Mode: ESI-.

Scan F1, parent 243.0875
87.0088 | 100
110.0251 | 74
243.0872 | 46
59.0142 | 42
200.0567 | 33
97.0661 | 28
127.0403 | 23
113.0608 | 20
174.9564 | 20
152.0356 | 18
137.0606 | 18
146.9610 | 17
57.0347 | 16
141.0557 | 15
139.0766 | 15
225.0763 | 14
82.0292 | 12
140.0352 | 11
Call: Ion C11H15O6-, likely [M-H]- of C11H16O6; structure open. (p = 0.93). Eluted at 83 s. Collision energy 28.
Fragment ions: 57.0347 C3H5O-; 59.0142 C2H3O2-; 87.0088 C3H3O3-; 97.0661 C6H9O-; 113.0608 C6H9O2-; 127.0403 C6H7O3-; 137.0606 C8H9O2-; 139.0766 C8H11O2-; 141.0557 C7H9O3-; 225.0763 C11H13O5- loss of H2O; 243.0872 C11H15O6- precursor

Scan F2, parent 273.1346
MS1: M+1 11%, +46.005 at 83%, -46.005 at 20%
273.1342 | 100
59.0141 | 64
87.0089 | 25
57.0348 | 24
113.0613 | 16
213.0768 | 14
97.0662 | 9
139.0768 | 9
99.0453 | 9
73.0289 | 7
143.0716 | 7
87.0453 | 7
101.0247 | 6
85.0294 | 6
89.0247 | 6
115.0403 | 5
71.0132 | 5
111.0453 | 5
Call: The ion is C13H21O6-. (p = 0.98). Eluted at 94 s. Collision energy 28.
Fragment ions: 57.0348 C3H5O-; 59.0141 C2H3O2-; 71.0132 C3H3O2-; 73.0289 C3H5O2-; 85.0294 C4H5O2-; 87.0089 C3H3O3-; 87.0453 C4H7O2-; 89.0247 C3H5O3-; 97.0662 C6H9O-; 99.0453 C5H7O2-; 101.0247 C4H5O3-; 111.0453 C6H7O2-; 113.0613 C6H9O2-; 115.0403 C5H7O3-; 139.0768 C8H11O2-; 143.0716 C7H11O3-; 213.0768 C10H13O5- loss of C3H8O; 273.1342 C13H21O6- precursor

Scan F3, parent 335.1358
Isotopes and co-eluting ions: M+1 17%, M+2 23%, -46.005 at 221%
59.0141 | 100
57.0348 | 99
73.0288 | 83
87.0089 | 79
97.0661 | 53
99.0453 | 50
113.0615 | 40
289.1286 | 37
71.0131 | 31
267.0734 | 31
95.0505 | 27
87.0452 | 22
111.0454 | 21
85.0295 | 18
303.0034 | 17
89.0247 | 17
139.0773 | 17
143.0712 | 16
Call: The ion is C14H23O9-. Another ion of the same compound would help confirm this. (p = 0.95). Eluted at 89 s. Collision energy 28.
Fragment ions: 57.0348 C3H5O-; 59.0141 C2H3O2-; 71.0131 C3H3O2-; 73.0288 C3H5O2-; 85.0295 C4H5O2-; 87.0089 C3H3O3-; 87.0452 C4H7O2-; 89.0247 C3H5O3-; 95.0505 C6H7O-; 97.0661 C6H9O-; 99.0453 C5H7O2-; 111.0454 C6H7O2-; 113.0615 C6H9O2-; 139.0773 C8H11O2-; 143.0712 C7H11O3-; 267.0734 C9H15O9- loss of C5H8

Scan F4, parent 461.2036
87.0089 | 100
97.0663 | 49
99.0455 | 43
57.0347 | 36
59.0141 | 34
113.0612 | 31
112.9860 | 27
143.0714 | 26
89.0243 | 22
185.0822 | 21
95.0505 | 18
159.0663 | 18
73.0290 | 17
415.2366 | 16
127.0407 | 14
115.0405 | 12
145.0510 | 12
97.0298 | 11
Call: The ion is C21H33O11-. (p = 0.92). Eluted at 88 s. Collision energy 28.
Fragment ions: 57.0347 C3H5O-; 59.0141 C2H3O2-; 73.0290 C3H5O2-; 87.0089 C3H3O3-; 89.0243 C3H5O3-; 95.0505 C6H7O-; 97.0298 C5H5O2-; 97.0663 C6H9O-; 99.0455 C5H7O2-; 113.0612 C6H9O2-; 115.0405 C5H7O3-; 127.0407 C6H7O3-; 143.0714 C7H11O3-; 145.0510 C6H9O4-; 159.0663 C7H11O4-; 185.0822 C9H13O4-

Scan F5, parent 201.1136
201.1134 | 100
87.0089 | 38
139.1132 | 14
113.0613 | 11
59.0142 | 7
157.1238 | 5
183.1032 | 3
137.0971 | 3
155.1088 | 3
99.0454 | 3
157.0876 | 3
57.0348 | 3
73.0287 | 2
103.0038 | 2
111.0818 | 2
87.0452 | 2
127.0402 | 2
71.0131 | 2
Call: The ion is C10H17O4-. (p = 1.00). Eluted at 97 s. Collision energy 28.
Fragment ions: 57.0348 C3H5O-; 59.0142 C2H3O2-; 71.0131 C3H3O2-; 73.0287 C3H5O2-; 87.0089 C3H3O3-; 87.0452 C4H7O2-; 99.0454 C5H7O2-; 103.0038 C3H3O4- loss of C7H14; 111.0818 C7H11O- loss of C3H6O3; 113.0613 C6H9O2- loss of C4H8O2; 127.0402 C6H7O3- loss of C4H10O; 137.0971 C9H13O- loss of CH2O2 + H2O; 139.1132 C9H15O- loss of CH2O3; 155.1088 C9H15O2- loss of CH2O2; 157.0876 C8H13O3- loss of C2H4O; 157.1238 C9H17O2- loss of CO2; 183.1032 C10H15O3- loss of H2O; 201.1134 C10H17O4- precursor

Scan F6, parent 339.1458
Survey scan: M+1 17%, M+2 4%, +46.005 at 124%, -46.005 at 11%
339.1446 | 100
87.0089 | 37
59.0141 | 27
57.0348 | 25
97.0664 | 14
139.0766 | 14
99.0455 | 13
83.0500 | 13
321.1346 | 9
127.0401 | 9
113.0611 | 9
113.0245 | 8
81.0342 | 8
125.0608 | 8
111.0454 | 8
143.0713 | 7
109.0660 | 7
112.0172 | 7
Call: The ion is C17H23O7-. (p = 0.98). Eluted at 92 s. Collision energy 28.
Fragment ions: 57.0348 C3H5O-; 59.0141 C2H3O2-; 81.0342 C5H5O-; 83.0500 C5H7O-; 87.0089 C3H3O3-; 97.0664 C6H9O-; 99.0455 C5H7O2-; 109.0660 C7H9O-; 111.0454 C6H7O2-; 112.0172 C5H4O3-•; 113.0245 C5H5O3-; 113.0611 C6H9O2-; 125.0608 C7H9O2-; 127.0401 C6H7O3-; 139.0766 C8H11O2-; 143.0713 C7H11O3-; 321.1346 C17H21O6- loss of H2O; 339.1446 C17H23O7- precursor

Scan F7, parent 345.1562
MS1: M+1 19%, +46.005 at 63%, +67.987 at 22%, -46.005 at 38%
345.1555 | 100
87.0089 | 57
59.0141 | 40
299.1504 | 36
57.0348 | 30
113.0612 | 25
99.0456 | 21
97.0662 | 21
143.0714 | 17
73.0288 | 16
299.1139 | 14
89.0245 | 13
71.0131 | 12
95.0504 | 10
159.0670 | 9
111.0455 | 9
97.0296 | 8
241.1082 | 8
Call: The ion is C16H25O8-. (p = 0.96). Eluted at 91 s. Collision energy 28.
Fragment ions: 57.0348 C3H5O-; 59.0141 C2H3O2-; 71.0131 C3H3O2-; 73.0288 C3H5O2-; 87.0089 C3H3O3-; 89.0245 C3H5O3-; 95.0504 C6H7O-; 97.0296 C5H5O2-; 97.0662 C6H9O-; 99.0456 C5H7O2-; 111.0455 C6H7O2-; 113.0612 C6H9O2-; 143.0714 C7H11O3-; 159.0670 C7H11O4-; 241.1082 C12H17O5-; 299.1139 C14H19O7- loss of C2H6O; 299.1504 C15H23O6- loss of CH2O2; 345.1555 C16H25O8- precursor

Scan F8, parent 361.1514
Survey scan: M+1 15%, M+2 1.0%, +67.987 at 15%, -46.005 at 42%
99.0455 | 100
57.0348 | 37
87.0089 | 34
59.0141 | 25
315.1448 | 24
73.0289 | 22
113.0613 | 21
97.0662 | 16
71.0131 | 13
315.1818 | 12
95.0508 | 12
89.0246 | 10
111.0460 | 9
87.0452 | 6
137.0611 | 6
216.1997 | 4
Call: Ion formula probably C16H25O9-. (p = 0.58). Eluted at 93 s. Collision energy 28.
Fragment ions: 57.0348 C3H5O-; 59.0141 C2H3O2-; 71.0131 C3H3O2-; 73.0289 C3H5O2-; 87.0089 C3H3O3-; 87.0452 C4H7O2-; 89.0246 C3H5O3-; 95.0508 C6H7O-; 97.0662 C6H9O-; 99.0455 C5H7O2-; 111.0460 C6H7O2-; 113.0613 C6H9O2-; 137.0611 C8H9O2-; 315.1448 C15H23O7- loss of CH2O2

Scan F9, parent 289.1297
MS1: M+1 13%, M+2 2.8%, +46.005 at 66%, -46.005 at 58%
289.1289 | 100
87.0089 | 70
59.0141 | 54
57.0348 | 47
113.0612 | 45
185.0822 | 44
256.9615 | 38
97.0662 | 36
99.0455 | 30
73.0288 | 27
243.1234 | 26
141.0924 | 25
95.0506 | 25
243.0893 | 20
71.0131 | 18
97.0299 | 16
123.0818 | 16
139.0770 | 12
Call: Ion formula probably C13H21O7-. (p = 0.73). Eluted at 91 s. Collision energy 28.
Fragment ions: 57.0348 C3H5O-; 59.0141 C2H3O2-; 71.0131 C3H3O2-; 73.0288 C3H5O2-; 87.0089 C3H3O3-; 95.0506 C6H7O-; 97.0299 C5H5O2-; 97.0662 C6H9O-; 99.0455 C5H7O2-; 113.0612 C6H9O2-; 123.0818 C8H11O-; 139.0770 C8H11O2-; 141.0924 C8H13O2-; 185.0822 C9H13O4-; 243.1234 C12H19O5- loss of CH2O2; 289.1289 C13H21O7- precursor

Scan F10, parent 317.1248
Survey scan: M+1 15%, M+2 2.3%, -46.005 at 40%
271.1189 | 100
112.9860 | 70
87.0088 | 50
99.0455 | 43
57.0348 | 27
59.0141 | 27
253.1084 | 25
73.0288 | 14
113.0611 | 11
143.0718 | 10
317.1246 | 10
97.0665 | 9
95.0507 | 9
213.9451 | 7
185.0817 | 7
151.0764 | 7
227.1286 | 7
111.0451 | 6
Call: The ion is C14H21O8-. (p = 0.94). Eluted at 88 s. Collision energy 28.
Fragment ions: 57.0348 C3H5O-; 59.0141 C2H3O2-; 73.0288 C3H5O2-; 87.0088 C3H3O3-; 95.0507 C6H7O-; 97.0665 C6H9O-; 99.0455 C5H7O2-; 111.0451 C6H7O2-; 113.0611 C6H9O2-; 143.0718 C7H11O3-; 151.0764 C9H11O2-; 185.0817 C9H13O4-; 227.1286 C12H19O4- loss of C2H2O4; 253.1084 C13H17O5- loss of CH2O2 + H2O; 271.1189 C13H19O6- loss of CH2O2; 317.1246 C14H21O8- precursor

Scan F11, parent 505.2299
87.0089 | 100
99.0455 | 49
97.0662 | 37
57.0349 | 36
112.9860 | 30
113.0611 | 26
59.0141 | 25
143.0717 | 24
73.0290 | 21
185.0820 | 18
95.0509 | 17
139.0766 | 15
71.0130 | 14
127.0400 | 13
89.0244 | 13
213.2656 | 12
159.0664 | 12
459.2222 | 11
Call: The ion is C23H37O12-. (p = 0.99). Eluted at 88 s. Collision energy 28.
Fragment ions: 57.0349 C3H5O-; 59.0141 C2H3O2-; 71.0130 C3H3O2-; 73.0290 C3H5O2-; 87.0089 C3H3O3-; 89.0244 C3H5O3-; 95.0509 C6H7O-; 97.0662 C6H9O-; 99.0455 C5H7O2-; 113.0611 C6H9O2-; 127.0400 C6H7O3-; 139.0766 C8H11O2-; 143.0717 C7H11O3-; 159.0664 C7H11O4-; 185.0820 C9H13O4-

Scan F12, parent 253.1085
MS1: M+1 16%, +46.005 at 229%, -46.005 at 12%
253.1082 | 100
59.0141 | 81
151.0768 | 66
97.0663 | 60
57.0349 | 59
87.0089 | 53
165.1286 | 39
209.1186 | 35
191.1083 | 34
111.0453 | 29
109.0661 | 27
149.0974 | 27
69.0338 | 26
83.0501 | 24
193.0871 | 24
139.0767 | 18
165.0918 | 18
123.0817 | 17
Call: The ion is C13H17O5-. (p = 1.00). Eluted at 92 s. Collision energy 28.
Fragment ions: 57.0349 C3H5O-; 59.0141 C2H3O2-; 69.0338 C4H5O-; 83.0501 C5H7O-; 87.0089 C3H3O3-; 97.0663 C6H9O-; 109.0661 C7H9O-; 111.0453 C6H7O2-; 123.0817 C8H11O-; 139.0767 C8H11O2-; 149.0974 C10H13O-; 151.0768 C9H11O2-; 165.0918 C10H13O2- loss of C3H4O3; 165.1286 C11H17O- loss of C2O4; 191.1083 C12H15O2- loss of CH2O3; 193.0871 C11H13O3- loss of C2H4O2; 209.1186 C12H17O3- loss of CO2; 253.1082 C13H17O5- precursor

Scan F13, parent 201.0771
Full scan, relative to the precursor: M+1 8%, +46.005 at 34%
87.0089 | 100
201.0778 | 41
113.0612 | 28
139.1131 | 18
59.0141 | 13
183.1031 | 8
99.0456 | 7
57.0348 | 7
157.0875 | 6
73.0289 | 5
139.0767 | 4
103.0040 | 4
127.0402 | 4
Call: Ion formula probably C9H13O5-. (p = 0.85). Eluted at 95 s. Collision energy 28.
Fragment ions: 57.0348 C3H5O-; 59.0141 C2H3O2-; 73.0289 C3H5O2-; 87.0089 C3H3O3-; 99.0456 C5H7O2-; 103.0040 C3H3O4- loss of C6H10O; 113.0612 C6H9O2- loss of C3H4O3; 127.0402 C6H7O3- loss of C3H6O2; 139.0767 C8H11O2- loss of CH2O3; 157.0875 C8H13O3- loss of CO2; 201.0778 C9H13O5- precursor

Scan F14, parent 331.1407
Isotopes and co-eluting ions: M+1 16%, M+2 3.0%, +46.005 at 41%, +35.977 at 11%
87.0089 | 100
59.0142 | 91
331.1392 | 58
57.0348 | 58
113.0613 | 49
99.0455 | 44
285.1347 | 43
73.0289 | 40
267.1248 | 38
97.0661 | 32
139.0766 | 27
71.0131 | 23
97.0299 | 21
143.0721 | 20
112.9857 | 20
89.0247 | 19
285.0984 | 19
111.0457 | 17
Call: Ion formula probably C15H23O8-. (p = 0.88). Eluted at 94 s. Collision energy 28.
Fragment ions: 57.0348 C3H5O-; 59.0142 C2H3O2-; 71.0131 C3H3O2-; 73.0289 C3H5O2-; 87.0089 C3H3O3-; 89.0247 C3H5O3-; 97.0299 C5H5O2-; 97.0661 C6H9O-; 99.0455 C5H7O2-; 111.0457 C6H7O2-; 113.0613 C6H9O2-; 139.0766 C8H11O2-; 143.0721 C7H11O3-; 267.1248 C14H19O5- loss of CH2O2 + H2O; 285.0984 C13H17O7- loss of C2H6O; 285.1347 C14H21O6- loss of CH2O2; 331.1392 C15H23O8- precursor

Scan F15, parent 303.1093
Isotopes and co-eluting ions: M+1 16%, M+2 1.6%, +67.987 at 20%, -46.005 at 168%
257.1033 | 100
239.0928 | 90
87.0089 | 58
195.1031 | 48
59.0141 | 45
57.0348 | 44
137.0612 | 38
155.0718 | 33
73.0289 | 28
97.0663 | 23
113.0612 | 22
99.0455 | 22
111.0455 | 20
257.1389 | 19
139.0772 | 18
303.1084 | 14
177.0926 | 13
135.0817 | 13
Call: The ion is C13H19O8-. (p = 0.99). Eluted at 91 s. Collision energy 28.
Fragment ions: 57.0348 C3H5O-; 59.0141 C2H3O2-; 73.0289 C3H5O2-; 87.0089 C3H3O3-; 97.0663 C6H9O-; 99.0455 C5H7O2-; 111.0455 C6H7O2-; 113.0612 C6H9O2-; 135.0817 C9H11O-; 137.0612 C8H9O2-; 139.0772 C8H11O2-; 155.0718 C8H11O3-; 177.0926 C11H13O2-; 195.1031 C11H15O3-; 239.0928 C12H15O5- loss of CH2O2 + H2O; 257.1033 C12H17O6- loss of CH2O2; 303.1084 C13H19O8- precursor

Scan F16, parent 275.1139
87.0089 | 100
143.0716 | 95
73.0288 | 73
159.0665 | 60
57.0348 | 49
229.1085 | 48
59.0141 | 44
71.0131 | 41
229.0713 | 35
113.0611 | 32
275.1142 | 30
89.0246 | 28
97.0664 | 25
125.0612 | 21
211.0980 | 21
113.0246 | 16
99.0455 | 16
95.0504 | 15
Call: The ion is C12H19O7-. (p = 0.99). Eluted at 87 s. Collision energy 28.
Fragment ions: 57.0348 C3H5O-; 59.0141 C2H3O2-; 71.0131 C3H3O2-; 73.0288 C3H5O2-; 87.0089 C3H3O3-; 89.0246 C3H5O3-; 95.0504 C6H7O-; 97.0664 C6H9O-; 99.0455 C5H7O2-; 113.0246 C5H5O3-; 113.0611 C6H9O2-; 125.0612 C7H9O2-; 143.0716 C7H11O3-; 159.0665 C7H11O4-; 211.0980 C11H15O4- loss of CH2O2 + H2O; 229.0713 C10H13O6- loss of C2H6O; 229.1085 C11H17O5- loss of CH2O2; 275.1142 C12H19O7- precursor

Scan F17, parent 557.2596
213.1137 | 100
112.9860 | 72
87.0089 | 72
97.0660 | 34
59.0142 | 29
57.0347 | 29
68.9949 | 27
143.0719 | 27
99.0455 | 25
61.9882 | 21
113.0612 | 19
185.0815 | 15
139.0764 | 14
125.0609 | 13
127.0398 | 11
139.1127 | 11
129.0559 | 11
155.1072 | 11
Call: The ion is C25H42NaO12-. Another ion of the same compound would help confirm this. (p = 0.96). Eluted at 96 s. Collision energy 28.
Fragment ions: 57.0347 C3H5O-; 59.0142 C2H3O2-; 68.9949 CH2NaO2-; 87.0089 C3H3O3-; 97.0660 C6H9O-; 99.0455 C5H7O2-; 112.9860 C2H2NaO4-; 113.0612 C6H9O2-; 125.0609 C7H9O2-; 127.0398 C6H7O3-; 129.0559 C6H9O3-; 139.0764 C8H11O2-; 139.1127 C9H15O-; 143.0719 C7H11O3-; 155.1072 C9H15O2-; 185.0815 C9H13O4-; 213.1137 C11H17O4-

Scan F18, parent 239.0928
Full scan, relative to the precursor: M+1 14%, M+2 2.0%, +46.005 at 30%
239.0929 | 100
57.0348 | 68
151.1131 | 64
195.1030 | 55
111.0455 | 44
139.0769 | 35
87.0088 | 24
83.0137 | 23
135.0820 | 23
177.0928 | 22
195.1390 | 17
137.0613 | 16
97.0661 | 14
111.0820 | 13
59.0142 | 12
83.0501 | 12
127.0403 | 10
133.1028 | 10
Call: The ion is C12H15O5-. (p = 1.00). Eluted at 94 s. Collision energy 28.
Fragment ions: 57.0348 C3H5O-; 59.0142 C2H3O2-; 83.0137 C4H3O2-; 83.0501 C5H7O-; 87.0088 C3H3O3-; 97.0661 C6H9O-; 111.0455 C6H7O2-; 111.0820 C7H11O-; 127.0403 C6H7O3-; 133.1028 C10H13-; 135.0820 C9H11O-; 137.0613 C8H9O2-; 139.0769 C8H11O2-; 151.1131 C10H15O- loss of C2O4; 177.0928 C11H13O2- loss of CH2O3; 195.1030 C11H15O3- loss of CO2; 239.0929 C12H15O5- precursor

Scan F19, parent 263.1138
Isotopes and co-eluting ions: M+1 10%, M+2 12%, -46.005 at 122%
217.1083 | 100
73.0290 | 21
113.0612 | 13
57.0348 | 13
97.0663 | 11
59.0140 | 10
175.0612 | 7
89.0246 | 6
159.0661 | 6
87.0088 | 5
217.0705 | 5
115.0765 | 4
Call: The ion is C11H19O7-. (p = 1.00). Eluted at 87 s. Collision energy 28.
Fragment ions: 57.0348 C3H5O-; 59.0140 C2H3O2-; 73.0290 C3H5O2-; 87.0088 C3H3O3-; 89.0246 C3H5O3-; 97.0663 C6H9O-; 113.0612 C6H9O2-; 115.0765 C6H11O2-; 159.0661 C7H11O4-; 175.0612 C7H11O5- loss of C4H8O2; 217.1083 C10H17O5- loss of CH2O2

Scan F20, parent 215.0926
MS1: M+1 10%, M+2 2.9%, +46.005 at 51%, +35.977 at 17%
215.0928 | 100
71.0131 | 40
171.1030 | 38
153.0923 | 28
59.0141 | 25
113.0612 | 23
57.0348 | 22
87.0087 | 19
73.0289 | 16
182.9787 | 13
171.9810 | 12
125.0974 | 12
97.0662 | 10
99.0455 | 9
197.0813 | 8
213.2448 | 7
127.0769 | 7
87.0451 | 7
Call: The ion is C10H15O5-. (p = 1.00). Eluted at 89 s. Collision energy 28.
Fragment ions: 57.0348 C3H5O-; 59.0141 C2H3O2-; 71.0131 C3H3O2-; 73.0289 C3H5O2-; 87.0087 C3H3O3-; 87.0451 C4H7O2-; 97.0662 C6H9O-; 99.0455 C5H7O2-; 113.0612 C6H9O2-; 125.0974 C8H13O- loss of C2H2O4; 127.0769 C7H11O2- loss of C3H4O3; 153.0923 C9H13O2- loss of CH2O3; 171.1030 C9H15O3- loss of CO2; 197.0813 C10H13O4- loss of H2O; 215.0928 C10H15O5- precursor

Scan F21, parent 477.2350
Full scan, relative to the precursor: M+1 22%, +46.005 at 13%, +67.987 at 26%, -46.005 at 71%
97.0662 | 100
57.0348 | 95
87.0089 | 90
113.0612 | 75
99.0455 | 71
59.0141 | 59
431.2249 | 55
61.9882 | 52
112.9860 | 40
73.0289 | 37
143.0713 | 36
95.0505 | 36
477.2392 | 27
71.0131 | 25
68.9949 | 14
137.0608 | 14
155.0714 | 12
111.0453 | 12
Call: The ion is C22H37O11-. (p = 1.00). Eluted at 96 s. Collision energy 28.
Fragment ions: 57.0348 C3H5O-; 59.0141 C2H3O2-; 71.0131 C3H3O2-; 73.0289 C3H5O2-; 87.0089 C3H3O3-; 95.0505 C6H7O-; 97.0662 C6H9O-; 99.0455 C5H7O2-; 111.0453 C6H7O2-; 113.0612 C6H9O2-; 137.0608 C8H9O2-; 143.0713 C7H11O3-; 155.0714 C8H11O3-; 477.2392 C22H37O11- precursor

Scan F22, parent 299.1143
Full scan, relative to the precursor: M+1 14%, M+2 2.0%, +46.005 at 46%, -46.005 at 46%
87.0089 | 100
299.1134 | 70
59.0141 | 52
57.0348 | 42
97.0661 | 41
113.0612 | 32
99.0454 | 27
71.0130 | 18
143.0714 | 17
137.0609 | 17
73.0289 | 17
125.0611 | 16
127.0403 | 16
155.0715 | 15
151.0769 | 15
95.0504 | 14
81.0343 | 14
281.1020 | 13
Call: The ion is C14H19O7-. (p = 0.97). Eluted at 90 s. Collision energy 28.
Fragment ions: 57.0348 C3H5O-; 59.0141 C2H3O2-; 71.0130 C3H3O2-; 73.0289 C3H5O2-; 81.0343 C5H5O-; 87.0089 C3H3O3-; 95.0504 C6H7O-; 97.0661 C6H9O-; 99.0454 C5H7O2-; 113.0612 C6H9O2-; 125.0611 C7H9O2-; 127.0403 C6H7O3-; 137.0609 C8H9O2-; 143.0714 C7H11O3-; 151.0769 C9H11O2-; 155.0715 C8H11O3-; 299.1134 C14H19O7- precursor

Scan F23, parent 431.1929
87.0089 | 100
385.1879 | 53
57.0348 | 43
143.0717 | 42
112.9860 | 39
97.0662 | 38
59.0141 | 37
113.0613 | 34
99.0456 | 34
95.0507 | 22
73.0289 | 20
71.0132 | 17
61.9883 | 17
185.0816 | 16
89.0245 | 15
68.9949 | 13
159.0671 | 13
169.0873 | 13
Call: The ion is C20H31O10-. (p = 0.97). Eluted at 95 s. Collision energy 28.
Fragment ions: 57.0348 C3H5O-; 59.0141 C2H3O2-; 71.0132 C3H3O2-; 73.0289 C3H5O2-; 87.0089 C3H3O3-; 89.0245 C3H5O3-; 95.0507 C6H7O-; 97.0662 C6H9O-; 99.0456 C5H7O2-; 113.0613 C6H9O2-; 143.0717 C7H11O3-; 159.0671 C7H11O4-; 169.0873 C9H13O3-; 185.0816 C9H13O4-; 385.1879 C19H29O8- loss of CH2O2

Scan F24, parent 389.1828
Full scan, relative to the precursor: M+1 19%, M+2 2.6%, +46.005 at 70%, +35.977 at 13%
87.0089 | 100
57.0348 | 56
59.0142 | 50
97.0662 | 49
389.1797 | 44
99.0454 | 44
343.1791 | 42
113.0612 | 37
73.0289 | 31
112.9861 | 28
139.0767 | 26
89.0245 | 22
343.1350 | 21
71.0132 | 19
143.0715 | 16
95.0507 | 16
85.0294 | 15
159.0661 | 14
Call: The ion is C18H29O9-. (p = 1.00). Eluted at 95 s. Collision energy 28.
Fragment ions: 57.0348 C3H5O-; 59.0142 C2H3O2-; 71.0132 C3H3O2-; 73.0289 C3H5O2-; 85.0294 C4H5O2-; 87.0089 C3H3O3-; 89.0245 C3H5O3-; 95.0507 C6H7O-; 97.0662 C6H9O-; 99.0454 C5H7O2-; 113.0612 C6H9O2-; 139.0767 C8H11O2-; 143.0715 C7H11O3-; 159.0661 C7H11O4-; 389.1797 C18H29O9- precursor

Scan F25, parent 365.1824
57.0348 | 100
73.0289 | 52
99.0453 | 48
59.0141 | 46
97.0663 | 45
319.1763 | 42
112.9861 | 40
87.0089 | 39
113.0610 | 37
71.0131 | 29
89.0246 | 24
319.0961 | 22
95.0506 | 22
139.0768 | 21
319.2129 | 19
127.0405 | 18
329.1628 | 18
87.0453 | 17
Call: The ion is C16H29O9-. (p = 0.99). Eluted at 93 s. Collision energy 28.
Fragment ions: 57.0348 C3H5O-; 59.0141 C2H3O2-; 71.0131 C3H3O2-; 73.0289 C3H5O2-; 87.0089 C3H3O3-; 87.0453 C4H7O2-; 89.0246 C3H5O3-; 95.0506 C6H7O-; 97.0663 C6H9O-; 99.0453 C5H7O2-; 113.0610 C6H9O2-; 127.0405 C6H7O3-; 139.0768 C8H11O2-; 319.1763 C15H27O7- loss of CH2O2

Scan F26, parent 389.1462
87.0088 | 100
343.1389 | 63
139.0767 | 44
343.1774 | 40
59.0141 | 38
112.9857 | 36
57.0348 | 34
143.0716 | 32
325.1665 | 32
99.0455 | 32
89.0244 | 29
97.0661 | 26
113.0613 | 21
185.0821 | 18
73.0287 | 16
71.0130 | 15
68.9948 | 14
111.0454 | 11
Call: The ion is C17H25O10-. (p = 0.95). Eluted at 86 s. Collision energy 28.
Fragment ions: 57.0348 C3H5O-; 59.0141 C2H3O2-; 73.0287 C3H5O2-; 87.0088 C3H3O3-; 89.0244 C3H5O3-; 97.0661 C6H9O-; 99.0455 C5H7O2-; 111.0454 C6H7O2-; 113.0613 C6H9O2-; 139.0767 C8H11O2-; 143.0716 C7H11O3-; 185.0821 C9H13O4-

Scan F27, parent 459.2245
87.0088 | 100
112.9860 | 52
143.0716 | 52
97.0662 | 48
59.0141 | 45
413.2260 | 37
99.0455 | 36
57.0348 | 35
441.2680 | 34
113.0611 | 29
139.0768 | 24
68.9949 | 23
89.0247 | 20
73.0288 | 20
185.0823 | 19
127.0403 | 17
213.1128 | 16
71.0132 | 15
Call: The ion is C22H35O10-. (p = 0.93). Eluted at 92 s. Collision energy 28.
Fragment ions: 57.0348 C3H5O-; 59.0141 C2H3O2-; 71.0132 C3H3O2-; 73.0288 C3H5O2-; 87.0088 C3H3O3-; 89.0247 C3H5O3-; 97.0662 C6H9O-; 99.0455 C5H7O2-; 113.0611 C6H9O2-; 127.0403 C6H7O3-; 139.0768 C8H11O2-; 143.0716 C7H11O3-; 185.0823 C9H13O4-; 213.1128 C11H17O4-

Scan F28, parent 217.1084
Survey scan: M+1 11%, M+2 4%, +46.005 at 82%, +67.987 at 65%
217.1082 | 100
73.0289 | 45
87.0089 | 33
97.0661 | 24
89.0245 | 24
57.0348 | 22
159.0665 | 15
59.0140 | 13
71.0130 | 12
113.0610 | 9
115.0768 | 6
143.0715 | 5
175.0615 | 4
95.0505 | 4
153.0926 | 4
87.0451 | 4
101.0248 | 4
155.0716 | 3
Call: The ion is C10H17O5-. (p = 0.99). Eluted at 87 s. Collision energy 28.
Fragment ions: 57.0348 C3H5O-; 59.0140 C2H3O2-; 71.0130 C3H3O2-; 73.0289 C3H5O2-; 87.0089 C3H3O3-; 87.0451 C4H7O2-; 89.0245 C3H5O3-; 95.0505 C6H7O-; 97.0661 C6H9O-; 101.0248 C4H5O3-; 113.0610 C6H9O2-; 115.0768 C6H11O2-; 143.0715 C7H11O3- loss of C3H6O2; 153.0926 C9H13O2- loss of CH2O2 + H2O; 155.0716 C8H11O3- loss of C2H6O2; 159.0665 C7H11O4- loss of C3H6O; 175.0615 C7H11O5- loss of C3H6; 217.1082 C10H17O5- precursor

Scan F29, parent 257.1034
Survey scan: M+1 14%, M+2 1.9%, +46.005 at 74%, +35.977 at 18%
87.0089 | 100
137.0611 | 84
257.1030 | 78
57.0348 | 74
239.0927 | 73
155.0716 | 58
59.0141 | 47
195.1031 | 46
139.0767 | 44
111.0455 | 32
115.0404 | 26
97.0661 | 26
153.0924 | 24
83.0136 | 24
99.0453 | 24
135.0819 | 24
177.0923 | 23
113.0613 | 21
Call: The ion is C12H17O6-. (p = 1.00). Eluted at 93 s. Collision energy 28.
Fragment ions: 57.0348 C3H5O-; 59.0141 C2H3O2-; 83.0136 C4H3O2-; 87.0089 C3H3O3-; 97.0661 C6H9O-; 99.0453 C5H7O2-; 111.0455 C6H7O2-; 113.0613 C6H9O2-; 115.0404 C5H7O3-; 135.0819 C9H11O-; 137.0611 C8H9O2-; 139.0767 C8H11O2-; 153.0924 C9H13O2-; 155.0716 C8H11O3-; 177.0923 C11H13O2- loss of CH4O4; 195.1031 C11H15O3- loss of CH2O3; 239.0927 C12H15O5- loss of H2O; 257.1030 C12H17O6- precursor

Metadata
Organism or sample type: Mus musculus
Mass spectrometer: Thermo Q Exactive HF hybrid Orbitrap
Preparation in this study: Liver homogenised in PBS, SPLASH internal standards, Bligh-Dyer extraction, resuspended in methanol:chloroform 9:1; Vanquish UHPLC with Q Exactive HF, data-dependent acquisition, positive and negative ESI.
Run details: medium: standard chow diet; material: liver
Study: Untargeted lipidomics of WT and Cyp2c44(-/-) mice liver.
